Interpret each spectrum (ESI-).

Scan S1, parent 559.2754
(59.0139,100) C2H3O2-
(71.0139,72) C3H3O2-
(73.0296,37) C3H5O2-
(85.0295,32) C4H5O2-
(89.0246,54) C3H5O3-
(99.0087,19)
(101.0245,56) C4H5O3-
(113.0245,26) C5H5O3-
(119.0352,10)
(131.0352,33) C5H7O4-
(149.0459,35) C5H9O5-
(161.0458,48) C6H9O5-
(381.2288,69) C21H33O6-
(513.2706,40) C26H41O10- (CH2O2 lost)
Assignment: Level 3: related to the [M+HCOO]- ion of [(1S,5R)-6,6-Dimethylbicyclo[3.1.1]hept-2-en-2-yl]methyl 6-O-alpha-L-arabinopyranosyl-beta-D-glucopyranoside, CC1(C)C2CC=C(COC3OC(COC4OCC(O)C(O)C4O)C(O)C(O)C3O)C1C2, with +C5H8 (+68.0626 Da). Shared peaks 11, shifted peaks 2. Ion C27H43O12-, neutral C26H42O10. Treat the relationship as a lead only. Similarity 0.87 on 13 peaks. Retention time: 9.0 min. Energy setting: 60.

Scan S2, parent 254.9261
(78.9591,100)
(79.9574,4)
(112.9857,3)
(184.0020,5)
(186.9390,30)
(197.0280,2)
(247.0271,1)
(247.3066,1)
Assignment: No annotation. Retention time: 9.0 min. Energy setting: 60.

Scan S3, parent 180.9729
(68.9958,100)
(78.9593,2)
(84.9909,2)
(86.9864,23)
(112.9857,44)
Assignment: Not annotated. Retention time: 9.1 min. Energy setting: 60.

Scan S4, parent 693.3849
(53.9256,3)
(53.9278,3)
(59.0137,3)
(170.9418,2)
(176.1255,2)
(485.2719,2)
(485.3273,100) C30H45O5-
(657.8204,3)
Assignment: Ion C37H57O12-, likely [M+HCOO]- of C36H56O10; structure open. Class: Prenol lipids. Estimated probability 0.98. Retention time: 9.1 min. Energy setting: 60.
Candidates for C36H56O10 [M+HCOO]-, with the chance of each: CC1=C2C3=CCC4C5(C)CC(O)C(O)C(C)(CO)C5CCC4(C)C3(C)CCC2(C(=O)OC2OC(CO)C(O)C(O)C2O)CCC1C: 8% | CC1(C)CCC2(C(=O)OC3OC(CO)C(O)C(O)C3O)CCC3(C)C(=CCC4C5(C)C(=O)CC(O)C(C)(CO)C5CCC43C)C2C1: 6% | CC1CCC2(C(=O)OC3OC(CO)C(O)C(O)C3O)CCC3(C)C(=CCC4C5(C)CC(O)C(=O)C(C)(C)C5CCC43C)C2C1(C)O: 5% | none of these: 81%

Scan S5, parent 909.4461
(68.9958,36) CH2NaO2-
(84.9906,2)
(112.9857,100) C2H2NaO4-
(487.3435,4) C30H47O5-
Assignment: The ion is C44H70NaO18-. This ion alone may not settle the call. Estimated probability 0.90. Retention time: 9.1 min. Energy setting: 60.

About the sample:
Instrument: Thermo Q Exactive Orbitrap
Method: negative mode
Run type: pooled QC
Run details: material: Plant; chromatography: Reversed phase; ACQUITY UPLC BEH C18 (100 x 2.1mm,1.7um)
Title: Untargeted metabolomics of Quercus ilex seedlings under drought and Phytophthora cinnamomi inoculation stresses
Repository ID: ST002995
